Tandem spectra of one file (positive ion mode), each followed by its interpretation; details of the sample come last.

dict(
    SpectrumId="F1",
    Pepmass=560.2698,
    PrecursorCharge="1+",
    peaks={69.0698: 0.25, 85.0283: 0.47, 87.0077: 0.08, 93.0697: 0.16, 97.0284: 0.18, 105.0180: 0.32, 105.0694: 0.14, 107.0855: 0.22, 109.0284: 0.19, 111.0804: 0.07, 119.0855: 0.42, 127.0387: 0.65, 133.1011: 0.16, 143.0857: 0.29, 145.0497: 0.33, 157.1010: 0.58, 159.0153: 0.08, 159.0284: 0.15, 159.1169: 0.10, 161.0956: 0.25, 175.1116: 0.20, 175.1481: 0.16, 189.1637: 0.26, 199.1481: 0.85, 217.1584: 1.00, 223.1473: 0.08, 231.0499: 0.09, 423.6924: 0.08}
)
Ion C26H42NO12+, likely [M+NH4]+ of C26H38O12; structure open. RT = 7.3 min.
Fragment ions: 231.0499 = C9H11O7+; 223.1473 = C17H19+; 217.1584 = C15H21O+; 199.1481 = C15H19+; 189.1637 = C14H21+; 175.1481 = C13H19+; 175.1116 = C12H15O+; 161.0956 = C11H13O+; 159.1169 = C12H15+; 159.0284 = C6H7O5+; 157.1010 = C12H13+; 145.0497 = C6H9O4+; 143.0857 = C11H11+; 133.1011 = C10H13+; 127.0387 = C6H7O3+; 119.0855 = C9H11+; 111.0804 = C7H11O+; 109.0284 = C6H5O2+; 107.0855 = C8H11+; 105.0694 = C8H9+; 105.0180 = C3H5O4+; 97.0284 = C5H5O2+; 93.0697 = C7H9+; 87.0077 = C3H3O3+; 85.0283 = C4H5O2+; 69.0698 = C5H9+

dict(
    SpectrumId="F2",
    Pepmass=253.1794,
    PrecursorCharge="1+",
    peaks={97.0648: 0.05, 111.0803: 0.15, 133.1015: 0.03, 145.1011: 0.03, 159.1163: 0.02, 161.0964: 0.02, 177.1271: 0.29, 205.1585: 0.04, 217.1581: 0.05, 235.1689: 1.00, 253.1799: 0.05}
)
Ion C15H25O3+, likely [M+H]+ of C15H24O3; structure open. Class: Prenol lipids. RT = 6.2 min.
Fragment ions: 253.1799 = precursor; 235.1689 = C15H23O2+; 217.1581 = C15H21O+; 205.1585 = C14H21O+; 177.1271 = C12H17O+; 111.0803 = C7H11O+; 97.0648 = C6H9O+
Structure candidates for C15H24O3 [M+H]+, most likely first: Nootkatone-11,12-diol, CC1CC(=O)C=C2CCC(C(C)(O)CO)CC21C 0.22; CC1=CC(=O)CC(C)C12CCC(C(C)(O)CO)C2 0.20; CC1=C2CC(C(C)(O)CO)CCC2(C)CCC1=O 0.18; Rhinomilisin J, CC1CCC2=C(C1=O)C(C(C)(O)CO)CCC2C 0.09; CC1=C2CC(C(C)CO)CC(O)C2(C)CCC1=O 0.05; not listed 0.26

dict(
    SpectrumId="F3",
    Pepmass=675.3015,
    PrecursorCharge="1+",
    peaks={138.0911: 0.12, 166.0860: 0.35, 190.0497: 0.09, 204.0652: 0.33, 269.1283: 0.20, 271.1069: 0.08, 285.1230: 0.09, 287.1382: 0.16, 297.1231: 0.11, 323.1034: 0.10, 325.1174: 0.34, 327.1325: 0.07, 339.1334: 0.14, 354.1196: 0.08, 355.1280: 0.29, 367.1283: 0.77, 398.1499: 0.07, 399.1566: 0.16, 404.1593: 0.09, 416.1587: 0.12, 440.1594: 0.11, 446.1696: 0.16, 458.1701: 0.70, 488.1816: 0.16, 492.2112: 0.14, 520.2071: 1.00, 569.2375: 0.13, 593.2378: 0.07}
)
Ion C36H43N4O9+, likely [M+H]+ of C36H42N4O9; structure open. Class: Tetrapyrroles and derivatives. RT = 7.4 min.
Fragment ions: 593.2378 = C34H33N4O6+; 569.2375 = C32H33N4O6+; 520.2071 = C28H30N3O7+; 492.2112 = C27H30N3O6+; 488.1816 = C27H26N3O6+; 458.1701 = C26H24N3O5+; 446.1696 = C25H24N3O5+; 440.1594 = C26H22N3O4+; 404.1593 = C23H22N3O4+; 399.1566 = C24H21N3O3+•; 398.1499 = C24H20N3O3+; 367.1283 = C20H19N2O5+; 355.1280 = C19H19N2O5+; 339.1334 = C19H19N2O4+; 325.1174 = C18H17N2O4+; 297.1231 = C17H17N2O3+; 287.1382 = C16H19N2O3+; 285.1230 = C16H17N2O3+; 271.1069 = C15H15N2O3+; 269.1283 = C16H17N2O2+; 204.0652 = C11H10NO3+; 190.0497 = C10H8NO3+; 166.0860 = C9H12NO2+; 138.0911 = C8H12NO+

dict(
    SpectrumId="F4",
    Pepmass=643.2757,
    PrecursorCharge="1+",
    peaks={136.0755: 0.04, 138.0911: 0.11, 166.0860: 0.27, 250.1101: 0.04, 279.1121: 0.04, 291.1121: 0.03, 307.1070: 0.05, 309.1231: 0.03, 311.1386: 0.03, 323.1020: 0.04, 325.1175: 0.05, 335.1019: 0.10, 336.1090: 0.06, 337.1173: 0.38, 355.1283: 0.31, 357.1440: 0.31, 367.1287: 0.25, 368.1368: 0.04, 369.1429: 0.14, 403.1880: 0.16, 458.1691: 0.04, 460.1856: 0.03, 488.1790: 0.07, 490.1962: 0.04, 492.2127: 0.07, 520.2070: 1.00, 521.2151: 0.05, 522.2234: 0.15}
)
Ion C35H39N4O8+, likely [M+H]+ of C35H38N4O8; structure open. Class: Tetrapyrroles and derivatives. RT = 7.4 min.
Fragment ions: 522.2234 = C28H32N3O7+; 520.2070 = C28H30N3O7+; 492.2127 = C27H30N3O6+; 490.1962 = C27H28N3O6+; 403.1880 = C24H25N3O3+•; 367.1287 = C20H19N2O5+; 357.1440 = C19H21N2O5+; 355.1283 = C19H19N2O5+; 337.1173 = C19H17N2O4+; 335.1019 = C19H15N2O4+; 325.1175 = C18H17N2O4+; 323.1020 = C18H15N2O4+; 307.1070 = C18H15N2O3+; 279.1121 = C17H15N2O2+; 166.0860 = C9H12NO2+; 138.0911 = C8H12NO+; 136.0755 = C8H10NO+

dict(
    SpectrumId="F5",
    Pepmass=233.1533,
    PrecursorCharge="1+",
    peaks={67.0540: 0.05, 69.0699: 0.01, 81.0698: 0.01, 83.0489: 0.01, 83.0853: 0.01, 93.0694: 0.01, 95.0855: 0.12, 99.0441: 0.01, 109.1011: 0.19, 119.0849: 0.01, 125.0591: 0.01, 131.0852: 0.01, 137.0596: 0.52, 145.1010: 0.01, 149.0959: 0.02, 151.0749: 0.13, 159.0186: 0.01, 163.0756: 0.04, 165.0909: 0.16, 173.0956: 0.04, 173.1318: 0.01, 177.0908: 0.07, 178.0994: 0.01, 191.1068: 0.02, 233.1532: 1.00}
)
Ion C15H21O2+, likely [M+H]+ of C15H20O2; structure open. RT = 6.9 min.
Fragment ions: 233.1532 = precursor; 177.0908 = C11H13O2+; 173.0956 = C12H13O+; 165.0909 = C10H13O2+; 163.0756 = C10H11O2+; 151.0749 = C9H11O2+; 137.0596 = C8H9O2+; 109.1011 = C8H13+; 95.0855 = C7H11+; 67.0540 = C5H7+

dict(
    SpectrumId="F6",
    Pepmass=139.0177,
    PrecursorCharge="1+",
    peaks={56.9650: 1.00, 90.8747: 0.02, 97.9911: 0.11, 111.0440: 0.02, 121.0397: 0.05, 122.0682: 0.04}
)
No confident match or formula. RT = 6.0 min

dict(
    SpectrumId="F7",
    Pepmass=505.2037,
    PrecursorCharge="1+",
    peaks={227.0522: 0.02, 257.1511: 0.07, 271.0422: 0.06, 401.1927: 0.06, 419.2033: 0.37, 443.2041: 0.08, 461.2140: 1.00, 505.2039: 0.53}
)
Ion C24H34NaO10+, likely [M+Na]+ of C24H34O10; structure open. Class: Prenol lipids. RT = 6.4 min.
Fragment ions: 505.2039 = precursor; 461.2140 = C23H34NaO8+; 443.2041 = C23H32NaO7+; 419.2033 = C21H32NaO7+; 401.1927 = C21H30NaO6+; 271.0422 = C9H12NaO8+; 257.1511 = C15H22NaO2+

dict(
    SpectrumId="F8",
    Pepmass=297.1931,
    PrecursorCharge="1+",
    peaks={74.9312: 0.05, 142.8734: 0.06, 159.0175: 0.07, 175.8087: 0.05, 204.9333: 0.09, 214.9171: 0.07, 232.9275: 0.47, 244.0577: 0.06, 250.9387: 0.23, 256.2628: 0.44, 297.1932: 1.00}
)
Not annotated. RT = 6.9 min

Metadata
Organism or sample type: Nicotiana benthamiana
Acquired on: Q Exactive
Study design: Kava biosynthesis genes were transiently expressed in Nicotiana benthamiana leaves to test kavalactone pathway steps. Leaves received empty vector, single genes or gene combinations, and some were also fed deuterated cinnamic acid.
Genotype: transient expression of CYP719A26
Data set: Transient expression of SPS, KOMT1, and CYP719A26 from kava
Keywords: PmCYP719A26, kava
